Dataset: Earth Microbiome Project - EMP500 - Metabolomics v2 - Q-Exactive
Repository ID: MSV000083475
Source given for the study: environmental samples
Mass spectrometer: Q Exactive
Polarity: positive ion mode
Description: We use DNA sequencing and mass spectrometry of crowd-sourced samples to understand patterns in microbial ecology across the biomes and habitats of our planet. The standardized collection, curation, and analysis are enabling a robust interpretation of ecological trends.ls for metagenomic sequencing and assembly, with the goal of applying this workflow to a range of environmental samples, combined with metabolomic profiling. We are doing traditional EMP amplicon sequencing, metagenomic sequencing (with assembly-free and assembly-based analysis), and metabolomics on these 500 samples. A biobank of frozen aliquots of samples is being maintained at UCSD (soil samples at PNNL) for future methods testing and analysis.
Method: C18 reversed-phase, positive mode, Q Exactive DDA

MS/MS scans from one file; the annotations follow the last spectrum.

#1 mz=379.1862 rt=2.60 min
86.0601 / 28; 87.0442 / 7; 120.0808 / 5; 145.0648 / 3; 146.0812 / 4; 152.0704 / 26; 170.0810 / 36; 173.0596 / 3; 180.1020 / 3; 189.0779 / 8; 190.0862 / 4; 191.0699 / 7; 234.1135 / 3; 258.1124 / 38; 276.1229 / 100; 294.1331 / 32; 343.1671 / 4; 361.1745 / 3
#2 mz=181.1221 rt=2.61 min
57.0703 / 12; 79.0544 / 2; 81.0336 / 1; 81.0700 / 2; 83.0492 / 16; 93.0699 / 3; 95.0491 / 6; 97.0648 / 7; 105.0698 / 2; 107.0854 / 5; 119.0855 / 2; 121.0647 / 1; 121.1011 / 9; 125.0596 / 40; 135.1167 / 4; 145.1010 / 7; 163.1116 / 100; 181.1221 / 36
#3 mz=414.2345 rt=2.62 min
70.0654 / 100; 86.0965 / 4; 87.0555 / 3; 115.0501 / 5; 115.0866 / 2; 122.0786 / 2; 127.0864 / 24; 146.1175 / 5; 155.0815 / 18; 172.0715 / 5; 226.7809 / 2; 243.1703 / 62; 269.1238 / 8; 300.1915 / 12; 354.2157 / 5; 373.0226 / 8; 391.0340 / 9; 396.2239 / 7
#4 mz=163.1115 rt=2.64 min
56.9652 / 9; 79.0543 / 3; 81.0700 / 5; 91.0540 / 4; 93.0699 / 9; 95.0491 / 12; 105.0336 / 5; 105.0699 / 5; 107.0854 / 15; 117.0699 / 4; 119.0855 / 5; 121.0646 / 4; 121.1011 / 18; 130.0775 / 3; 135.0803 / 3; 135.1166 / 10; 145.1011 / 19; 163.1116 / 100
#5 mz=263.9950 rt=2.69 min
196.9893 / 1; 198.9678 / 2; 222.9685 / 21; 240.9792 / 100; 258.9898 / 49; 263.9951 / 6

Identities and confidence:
1 (379.1862): Ion C19H27N2O6+, likely [M+H]+ of C19H26N2O6; structure open.
Peak assignments: 294.1331 = C15H20NO5+ (C4H7NO lost) | 276.1229 = C15H18NO4+ (C4H9NO2 lost) | 258.1124 = C15H16NO3+ (C4H11NO3 lost) | 191.0699 = C11H11O3+ (C8H16N2O3 lost) | 170.0810 = C8H12NO3+ | 152.0704 = C8H10NO2+ | 120.0808 = C8H10N+ | 87.0442 = C4H7O2+ | 86.0601 = C4H8NO+
2 (181.1221): Ion C11H17O2+, likely [M+H]+ of C11H16O2; structure open.
Peak assignments: 181.1221 = precursor | 163.1116 = C11H15O+ (H2O lost) | 145.1010 = C11H13+ (2 H2O lost) | 125.0596 = C7H9O2+ (C4H8 lost) | 107.0854 = C8H11+ (C3H6O2 lost) | 97.0648 = C6H9O+ (C5H8O lost) | 95.0491 = C6H7O+ (C5H10O lost) | 83.0492 = C5H7O+ (C6H10O lost) | 57.0703 = C4H9+ (C7H8O2 lost)
Candidates for C11H16O2 [M+H]+, with the chance of each: 3-methyl-1-(7-oxabicyclo[2.2.1]heptan-2-yl)but-2-en-1-one, CC(C)=CC(=O)C1CC2CCC1O2: 0.09 | 2,2-dimethyl-5,6,7,8-tetrahydro-3H-chromen-4-one, CC1(C)CC(=O)C2=C(CCCC2)O1: 0.06 | CC(C)=CC(=O)CC1CCCC1=O (in silico): 0.03 | not listed: 0.82
3 (414.2345): Ion C18H32N5O6+, likely [M+H]+ of C18H31N5O6; structure open. Likely class: Polypeptides.
Peak assignments: 396.2239 = C18H30N5O5+ (H2O lost) | 300.1915 = C14H26N3O4+ (C4H6N2O2 lost) | 269.1238 = C11H17N4O4+ (C7H15NO2 lost) | 243.1703 = C12H23N2O3+ (C6H9N3O3 lost) | 172.0715 = C6H10N3O3+ | 155.0815 = C7H11N2O2+ | 146.1175 = C7H16NO2+ | 127.0864 = C6H11N2O+ | 115.0501 = C4H7N2O2+ | 70.0654 = C4H8N+
4 (163.1115): The ion is C11H15O+. May be an in-source fragment of 2.
Peak assignments: 163.1116 = precursor | 145.1011 = C11H13+ (H2O lost) | 135.1166 = C10H15+ (CO lost) | 135.0803 = C9H11O+ (C2H4 lost) | 130.0775 = C10H10+• | 121.0646 = C8H9O+ (C3H6 lost) | 119.0855 = C9H11+ (C2H4O lost) | 117.0699 = C9H9+ (C2H6O lost) | 107.0854 = C8H11+ (C3H4O lost) | 105.0699 = C8H9+ (C3H6O lost) | 105.0336 = C7H5O+ (C4H10 lost) | 95.0491 = C6H7O+ (C5H8 lost) | 93.0699 = C7H9+ (C4H6O lost) | 91.0540 = C7H7+ (C4H8O lost) | 81.0700 = C6H9+ (C5H6O lost) | 79.0543 = C6H7+ (C5H8O lost)
5 (263.9950): Not annotated.
